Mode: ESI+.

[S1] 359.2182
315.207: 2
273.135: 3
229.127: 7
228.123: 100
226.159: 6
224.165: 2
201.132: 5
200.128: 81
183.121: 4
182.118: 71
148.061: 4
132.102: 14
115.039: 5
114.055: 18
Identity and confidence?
Likely formula C17H30N2O6 ([M+H]+, ion C17H31N2O6+). Likely class: Carboxylic acids and derivatives. It comes off at 4.1 min.

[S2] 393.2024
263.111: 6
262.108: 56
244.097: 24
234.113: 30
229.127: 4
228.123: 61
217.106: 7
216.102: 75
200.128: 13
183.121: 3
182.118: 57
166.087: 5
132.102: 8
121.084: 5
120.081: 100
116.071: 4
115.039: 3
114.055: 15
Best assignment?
Likely formula C20H28N2O6 ([M+H]+, ion C20H29N2O6+). It comes off at 4.2 min.

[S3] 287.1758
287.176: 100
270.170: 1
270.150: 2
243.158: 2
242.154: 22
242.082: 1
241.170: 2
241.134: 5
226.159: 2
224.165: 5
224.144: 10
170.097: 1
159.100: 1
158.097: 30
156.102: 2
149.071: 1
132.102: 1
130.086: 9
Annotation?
Ion formula C17H23N2O2+; adduct and structure open. Likely class: Carboxylic acids and derivatives. It comes off at 4.3 min.

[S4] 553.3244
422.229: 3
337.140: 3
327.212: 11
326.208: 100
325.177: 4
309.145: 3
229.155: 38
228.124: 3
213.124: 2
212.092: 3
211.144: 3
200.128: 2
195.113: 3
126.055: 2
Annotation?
Likely formula C27H44N4O8 ([M+H]+, ion C27H45N4O8+). Likely class: Polypeptides. It comes off at 4.1 min.

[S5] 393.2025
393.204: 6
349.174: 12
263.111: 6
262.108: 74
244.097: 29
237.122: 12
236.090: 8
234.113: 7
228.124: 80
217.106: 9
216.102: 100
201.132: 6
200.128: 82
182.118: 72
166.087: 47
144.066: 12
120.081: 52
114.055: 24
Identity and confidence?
Likely formula C20H28N2O6 ([M+H]+, ion C20H29N2O6+). It comes off at 4.1 min.

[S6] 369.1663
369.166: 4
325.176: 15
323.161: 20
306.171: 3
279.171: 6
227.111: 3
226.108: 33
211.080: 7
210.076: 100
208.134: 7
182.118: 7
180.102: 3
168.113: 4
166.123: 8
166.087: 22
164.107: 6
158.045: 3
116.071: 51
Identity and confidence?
Likely formula C17H24N2O7 ([M+H]+, ion C17H25N2O7+). It comes off at 4.0 min.

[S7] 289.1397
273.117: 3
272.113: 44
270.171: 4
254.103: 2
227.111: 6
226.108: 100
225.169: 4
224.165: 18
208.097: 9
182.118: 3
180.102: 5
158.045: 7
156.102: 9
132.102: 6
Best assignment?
Ion formula C12H21N2O6+; adduct and structure open. Likely class: Carboxylic acids and derivatives. It comes off at 4.1 min.

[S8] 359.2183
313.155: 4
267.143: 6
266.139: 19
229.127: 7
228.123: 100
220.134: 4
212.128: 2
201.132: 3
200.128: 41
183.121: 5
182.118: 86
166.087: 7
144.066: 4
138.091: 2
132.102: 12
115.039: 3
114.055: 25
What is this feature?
Likely formula C17H30N2O6 ([M+H]+, ion C17H31N2O6+). Likely class: Carboxylic acids and derivatives. It comes off at 4.2 min.

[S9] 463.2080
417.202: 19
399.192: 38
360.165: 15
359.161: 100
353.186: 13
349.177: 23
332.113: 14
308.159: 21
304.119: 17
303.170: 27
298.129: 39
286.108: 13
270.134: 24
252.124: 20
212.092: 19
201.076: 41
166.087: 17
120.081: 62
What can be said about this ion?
Likely formula C23H30N2O8 ([M+H]+, ion C23H31N2O8+). It comes off at 4.1 min.

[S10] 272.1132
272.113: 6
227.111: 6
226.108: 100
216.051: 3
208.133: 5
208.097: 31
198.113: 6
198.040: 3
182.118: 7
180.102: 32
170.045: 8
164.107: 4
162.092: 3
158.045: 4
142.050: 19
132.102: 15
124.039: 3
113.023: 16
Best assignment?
Ion formula C12H18NO6+; adduct and structure open. Likely class: Carboxylic acids and derivatives. It comes off at 4.2 min.

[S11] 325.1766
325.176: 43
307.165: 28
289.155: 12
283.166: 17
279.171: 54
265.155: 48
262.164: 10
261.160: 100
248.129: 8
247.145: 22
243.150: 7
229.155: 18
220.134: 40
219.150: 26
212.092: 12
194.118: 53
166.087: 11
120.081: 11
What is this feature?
Ion formula C16H25N2O5+; adduct and structure open. It comes off at 4.1 min.

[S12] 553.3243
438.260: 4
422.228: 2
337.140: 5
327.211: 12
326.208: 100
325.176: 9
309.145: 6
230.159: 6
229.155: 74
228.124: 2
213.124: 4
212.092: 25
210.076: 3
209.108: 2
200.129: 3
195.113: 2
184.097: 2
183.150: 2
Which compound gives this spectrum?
Likely formula C27H44N4O8 ([M+H]+, ion C27H45N4O8+). Likely class: Polypeptides. It comes off at 4.2 min.

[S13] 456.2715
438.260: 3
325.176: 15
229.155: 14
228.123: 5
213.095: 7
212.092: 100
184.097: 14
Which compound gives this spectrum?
Likely formula C22H37N3O7 ([M+H]+, ion C22H38N3O7+). It comes off at 4.2 min.

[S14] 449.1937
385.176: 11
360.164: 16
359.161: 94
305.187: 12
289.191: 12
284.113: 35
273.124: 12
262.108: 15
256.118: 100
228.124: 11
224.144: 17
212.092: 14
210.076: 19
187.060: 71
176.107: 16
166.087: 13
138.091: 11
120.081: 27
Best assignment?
Likely formula C22H28N2O8 ([M+H]+, ion C22H29N2O8+). Likely class: Carboxylic acids and derivatives. It comes off at 4.3 min.

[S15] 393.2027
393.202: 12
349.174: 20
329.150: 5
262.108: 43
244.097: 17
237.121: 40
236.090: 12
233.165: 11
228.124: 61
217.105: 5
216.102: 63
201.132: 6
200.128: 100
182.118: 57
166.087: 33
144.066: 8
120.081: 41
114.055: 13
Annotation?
Likely formula C20H28N2O6 ([M+H]+, ion C20H29N2O6+). It comes off at 4.0 min.

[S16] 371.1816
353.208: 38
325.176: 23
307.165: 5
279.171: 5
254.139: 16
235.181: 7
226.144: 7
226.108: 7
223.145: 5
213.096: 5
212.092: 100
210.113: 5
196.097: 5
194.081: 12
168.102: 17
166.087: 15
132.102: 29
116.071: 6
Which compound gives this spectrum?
Likely formula C17H26N2O7 ([M+H]+, ion C17H27N2O7+). It comes off at 4.1 min.

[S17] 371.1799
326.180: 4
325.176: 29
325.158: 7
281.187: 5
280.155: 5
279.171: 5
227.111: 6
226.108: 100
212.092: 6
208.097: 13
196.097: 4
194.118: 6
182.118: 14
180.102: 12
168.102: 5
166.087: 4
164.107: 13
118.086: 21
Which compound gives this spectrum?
Likely formula C17H26N2O7 ([M+H]+, ion C17H27N2O7+). Likely class: Carboxylic acids and derivatives. It comes off at 4.3 min.

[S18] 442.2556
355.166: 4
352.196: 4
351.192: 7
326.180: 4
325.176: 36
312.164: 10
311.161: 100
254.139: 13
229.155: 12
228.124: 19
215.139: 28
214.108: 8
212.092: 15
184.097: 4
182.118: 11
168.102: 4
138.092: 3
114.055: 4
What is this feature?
Likely formula C21H35N3O7 ([M+H]+, ion C21H36N3O7+). Likely class: Carboxylic acids and derivatives. It comes off at 4.1 min.

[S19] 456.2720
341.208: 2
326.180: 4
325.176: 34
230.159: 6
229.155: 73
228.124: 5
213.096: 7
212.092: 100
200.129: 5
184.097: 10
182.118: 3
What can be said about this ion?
Likely formula C22H37N3O7 ([M+H]+, ion C22H38N3O7+). It comes off at 4.0 min.

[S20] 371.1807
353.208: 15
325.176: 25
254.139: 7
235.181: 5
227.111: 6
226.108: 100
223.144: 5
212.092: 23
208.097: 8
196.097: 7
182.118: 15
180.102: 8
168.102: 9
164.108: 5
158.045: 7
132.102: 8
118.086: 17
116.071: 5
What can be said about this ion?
Likely formula C17H26N2O7 ([M+H]+, ion C17H27N2O7+). Likely class: Carboxylic acids and derivatives. It comes off at 4.2 min.

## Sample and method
Sample origin: Bacillus sp. YR335
Mass spectrometer: Q Exactive
Extract: methanol-water (1:1)
Method: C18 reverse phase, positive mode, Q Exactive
Material: culture supernatant
Medium: R2A
Strain: Bacillus sp. YR335
Study: Populus trees 153 microbial isolates
Repository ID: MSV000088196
